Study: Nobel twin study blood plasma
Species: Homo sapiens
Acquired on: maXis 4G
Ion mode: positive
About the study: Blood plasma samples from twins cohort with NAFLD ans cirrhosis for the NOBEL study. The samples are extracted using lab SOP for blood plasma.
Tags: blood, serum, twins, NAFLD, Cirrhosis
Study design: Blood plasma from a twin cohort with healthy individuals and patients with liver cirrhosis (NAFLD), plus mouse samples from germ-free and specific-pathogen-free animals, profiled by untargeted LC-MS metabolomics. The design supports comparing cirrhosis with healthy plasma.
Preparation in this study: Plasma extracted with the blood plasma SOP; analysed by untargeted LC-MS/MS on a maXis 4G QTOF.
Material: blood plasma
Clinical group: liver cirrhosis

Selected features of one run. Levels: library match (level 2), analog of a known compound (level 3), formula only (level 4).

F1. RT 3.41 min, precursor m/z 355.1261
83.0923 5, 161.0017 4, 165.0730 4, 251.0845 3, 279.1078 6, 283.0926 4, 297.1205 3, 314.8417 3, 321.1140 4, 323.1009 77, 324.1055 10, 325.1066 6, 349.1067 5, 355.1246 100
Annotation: Ion C17H20N2NaO5+, likely [M+Na]+ of C17H20N2O5; structure open. Another ion of the same compound would help confirm this. (p = 0.90).
Peaks:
323.1009 C16H16N2NaO4+ loss of CH4O
355.1246 C17H20N2NaO5+ precursor

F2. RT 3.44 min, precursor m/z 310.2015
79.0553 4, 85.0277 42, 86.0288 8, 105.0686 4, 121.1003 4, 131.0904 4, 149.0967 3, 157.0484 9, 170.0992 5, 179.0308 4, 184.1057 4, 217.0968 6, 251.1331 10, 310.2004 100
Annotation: The ion is C17H28NO4+. Likely class: Fatty Acyls. (p = 0.96).
Peaks:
85.0277 C4H5O2+
121.1003 C9H13+
149.0967 C10H13O+
157.0484 C7H9O4+
310.2004 C17H28NO4+ precursor

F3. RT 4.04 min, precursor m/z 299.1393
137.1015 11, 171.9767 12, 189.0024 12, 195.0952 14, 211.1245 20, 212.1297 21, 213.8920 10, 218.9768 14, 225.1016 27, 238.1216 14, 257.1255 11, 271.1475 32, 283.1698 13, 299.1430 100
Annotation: No confident match or formula.

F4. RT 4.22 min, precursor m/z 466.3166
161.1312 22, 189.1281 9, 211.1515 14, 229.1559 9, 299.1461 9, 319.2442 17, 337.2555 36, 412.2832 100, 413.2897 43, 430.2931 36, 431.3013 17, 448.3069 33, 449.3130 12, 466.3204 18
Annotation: glycocholic acid, CC(CCC(=O)NCC(=O)O)C1CCC2C3C(O)CC4CC(O)CCC4(C)C3CC(O)C12C or a close isomer (C26H43NO6, [M+H]+). Likely class: Steroids and steroid derivatives. (p = 0.93).
Peaks:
189.1281 C13H17O+
412.2832 C26H38NO3+ loss of 3 H2O
413.2897 C23H41O6+ loss of C3H3N
430.2931 C26H40NO4+ loss of 2 H2O
431.3013 C26H41NO4+•
448.3069 C26H42NO5+ loss of H2O
466.3204 C26H44NO6+ precursor
Structure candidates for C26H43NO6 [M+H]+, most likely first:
glycocholic acid, CC(CCC(=O)NCC(=O)O)C1CCC2C3C(O)CC4CC(O)CCC4(C)C3CC(O)C12C (0.33)
CC(CCC(=O)NCC(=O)O)C1CCC2C3(O)CCC4CC(O)CCC4(C)C3CC(O)C12C (0.04)
something else (0.63)

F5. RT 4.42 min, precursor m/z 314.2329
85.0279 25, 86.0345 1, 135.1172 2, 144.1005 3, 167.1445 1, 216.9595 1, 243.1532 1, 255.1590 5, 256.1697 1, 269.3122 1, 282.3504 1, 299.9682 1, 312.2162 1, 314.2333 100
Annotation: CAR 10:1, C17H31NO4, [M+H]+; acylcarnitine by its class-specific fragments.
Peaks:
85.0279 C4H5O2+
135.1172 C10H15+
255.1590 C14H23O4+ loss of C3H9N
314.2333 C17H32NO4+ precursor

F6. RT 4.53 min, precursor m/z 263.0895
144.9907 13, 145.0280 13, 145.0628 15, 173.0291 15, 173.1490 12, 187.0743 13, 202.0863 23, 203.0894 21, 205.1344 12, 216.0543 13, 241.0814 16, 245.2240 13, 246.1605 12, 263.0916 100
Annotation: No annotation.

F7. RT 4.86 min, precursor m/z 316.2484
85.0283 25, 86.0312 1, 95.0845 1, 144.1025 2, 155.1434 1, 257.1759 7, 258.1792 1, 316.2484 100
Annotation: [M+H]+ of CAR 10:0, C17H33NO4 (rule-based lipid annotation).
Peaks:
85.0283 C4H5O2+
144.1025 C7H14NO2+
316.2484 C17H34NO4+ precursor

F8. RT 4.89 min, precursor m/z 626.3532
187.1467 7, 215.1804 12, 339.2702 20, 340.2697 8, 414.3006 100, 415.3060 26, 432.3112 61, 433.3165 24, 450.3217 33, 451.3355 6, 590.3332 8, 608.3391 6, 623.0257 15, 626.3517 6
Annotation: Ion C32H52NO11+, likely [M+H]+ of C32H51NO11; structure open. Likely class: Steroids and steroid derivatives. (p = 0.93).
Peaks:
414.3006 C26H40NO3+
432.3112 C26H42NO4+
450.3217 C26H44NO5+
590.3332 C32H48NO9+ loss of 2 H2O
626.3517 C32H52NO11+ precursor
Structure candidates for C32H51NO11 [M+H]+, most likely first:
Glycochenodeoxycholic acid 3-glucuronide, CC(CCC(=O)NCC(=O)O)C1CCC2C3C(O)CC4CC(OC5OC(C(=O)O)C(O)C(O)C5O)CCC4(C)C3CCC12C (0.14)
CC(CCC(=O)NCC(=O)O)C1CCC2C3CCC4CC(OC5OC(C(=O)O)C(O)C(O)C5O)CCC4(C)C3CC(O)C12C (in silico) (0.08)
something else (0.78)

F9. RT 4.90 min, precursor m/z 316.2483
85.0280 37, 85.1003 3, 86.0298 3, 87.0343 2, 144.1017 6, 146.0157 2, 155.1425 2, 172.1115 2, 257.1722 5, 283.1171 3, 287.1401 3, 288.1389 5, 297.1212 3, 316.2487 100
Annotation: The ion is C17H34NO4+. Likely class: Fatty Acyls. (p = 1.00).
Peaks:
85.0280 C4H5O2+
85.1003 C6H13+
144.1017 C7H14NO2+
155.1425 C10H19O+
172.1115 C12H14N+
316.2487 C17H34NO4+ precursor

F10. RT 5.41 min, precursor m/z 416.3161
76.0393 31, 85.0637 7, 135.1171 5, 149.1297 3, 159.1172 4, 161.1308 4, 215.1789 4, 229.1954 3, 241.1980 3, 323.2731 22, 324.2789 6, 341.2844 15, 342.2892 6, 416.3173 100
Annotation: The ion is C26H42NO3+. Likely class: Steroids and steroid derivatives. May be an in-source fragment. (p = 1.00).
Peaks:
76.0393 C2H6NO2+
85.0637 C5H9O+
135.1171 C10H15+
159.1172 C12H15+
215.1789 C16H23+
229.1954 C17H25+
323.2731 C24H35+ loss of C2H7NO3
341.2844 C24H37O+ loss of C2H5NO2
416.3173 C26H42NO3+ precursor

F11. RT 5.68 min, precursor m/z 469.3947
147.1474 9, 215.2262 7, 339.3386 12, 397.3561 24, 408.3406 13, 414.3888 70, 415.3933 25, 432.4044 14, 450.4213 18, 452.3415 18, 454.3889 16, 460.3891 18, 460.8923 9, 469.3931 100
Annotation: Not annotated.

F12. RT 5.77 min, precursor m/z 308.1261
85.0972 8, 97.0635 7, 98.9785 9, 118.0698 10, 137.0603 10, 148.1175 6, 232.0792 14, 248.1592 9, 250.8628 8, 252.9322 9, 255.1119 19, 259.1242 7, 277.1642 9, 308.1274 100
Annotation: Not annotated.

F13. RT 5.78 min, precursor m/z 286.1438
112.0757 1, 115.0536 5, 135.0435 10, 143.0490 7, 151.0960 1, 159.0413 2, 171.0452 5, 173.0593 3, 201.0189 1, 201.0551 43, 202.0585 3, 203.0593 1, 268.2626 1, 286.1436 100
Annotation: Putatively Piperine (C17H19NO3, [M+H]+): C(=CC=Cc1ccc2c(c1)OCO2)C(=O)N1CCCCC1. Class: Alkaloids and derivatives.
Peaks:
112.0757 C6H10NO+ (piece *C(=O)N1CCCCC1)
115.0536 C9H7+
135.0435 C8H7O2+
143.0490 C10H7O+
173.0593 C11H9O2+ (piece *C=CC=Cc1ccc2c(c1)OCO2)
201.0551 C12H9O3+ (piece *C(=O)C=CC=Cc1ccc2c(c1)OCO2)
286.1436 C17H20NO3+ precursor

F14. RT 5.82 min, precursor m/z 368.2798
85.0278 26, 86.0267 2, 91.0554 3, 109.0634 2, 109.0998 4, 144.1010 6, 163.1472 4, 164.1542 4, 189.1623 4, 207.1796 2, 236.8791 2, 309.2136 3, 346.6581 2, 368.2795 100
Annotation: The ion is C21H38NO4+. Likely class: Fatty Acyls. (p = 0.96).
Peaks:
85.0278 C4H5O2+
144.1010 C7H14NO2+
163.1472 C12H19+
368.2795 C21H38NO4+ precursor

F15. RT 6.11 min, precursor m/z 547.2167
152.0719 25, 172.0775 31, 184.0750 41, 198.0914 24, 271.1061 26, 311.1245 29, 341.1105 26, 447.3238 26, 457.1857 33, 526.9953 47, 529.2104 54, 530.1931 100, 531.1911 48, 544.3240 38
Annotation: No annotation.

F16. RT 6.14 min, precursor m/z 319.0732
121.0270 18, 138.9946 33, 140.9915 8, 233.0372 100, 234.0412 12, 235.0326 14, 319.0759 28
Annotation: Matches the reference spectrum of Fenofibric acid. Formula C17H15ClO4, ion [M+H]+, structure CC(C)(Oc1ccc(C(=O)c2ccc(Cl)cc2)cc1)C(=O)O. (Benzenoids / Benzene and substituted derivatives).
Peaks:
138.9946 C7H4ClO+ (piece *C(=O)c1ccc(Cl)cc1)
319.0759 C17H16ClO4+ precursor

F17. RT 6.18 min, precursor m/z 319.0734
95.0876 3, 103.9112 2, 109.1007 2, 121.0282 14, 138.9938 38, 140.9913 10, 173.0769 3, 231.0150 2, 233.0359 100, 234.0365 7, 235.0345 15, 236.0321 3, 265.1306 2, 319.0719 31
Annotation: [M+H]+ of Fenofibric acid (C17H15ClO4); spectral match. CC(C)(Oc1ccc(C(=O)c2ccc(Cl)cc2)cc1)C(=O)O. Class: Benzene and substituted derivatives.
Peaks:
121.0282 C7H5O2+
138.9938 C7H4ClO+ (piece *C(=O)c1ccc(Cl)cc1)
233.0359 C13H10ClO2+ (piece *Oc1ccc(C(=O)c2ccc(Cl)cc2)cc1)
319.0719 C17H16ClO4+ precursor

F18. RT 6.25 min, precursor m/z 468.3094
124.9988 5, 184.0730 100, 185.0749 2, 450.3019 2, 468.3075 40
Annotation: The ion is C22H47NO7P+. Likely class: Glycerophospholipids. (p = 1.00).
Peaks:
124.9988 C2H6O4P+
184.0730 C5H15NO4P+
468.3075 C22H47NO7P+ precursor

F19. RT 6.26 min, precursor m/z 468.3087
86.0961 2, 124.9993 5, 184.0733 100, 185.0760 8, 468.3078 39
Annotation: The ion is C22H47NO7P+. Likely class: Glycerophospholipids. (p = 1.00).
Peaks:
124.9993 C2H6O4P+
184.0733 C5H15NO4P+
468.3078 C22H47NO7P+ precursor

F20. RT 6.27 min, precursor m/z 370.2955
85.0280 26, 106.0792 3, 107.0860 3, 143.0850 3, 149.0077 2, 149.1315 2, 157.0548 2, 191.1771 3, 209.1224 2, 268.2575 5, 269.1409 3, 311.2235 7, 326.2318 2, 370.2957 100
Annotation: The ion is C21H40NO4+. (p = 0.93).
Peaks:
85.0280 C4H5O2+
107.0860 C8H11+
143.0850 C11H11+
149.1315 C11H17+
326.2318 C18H32NO4+ loss of C3H8
370.2957 C21H40NO4+ precursor
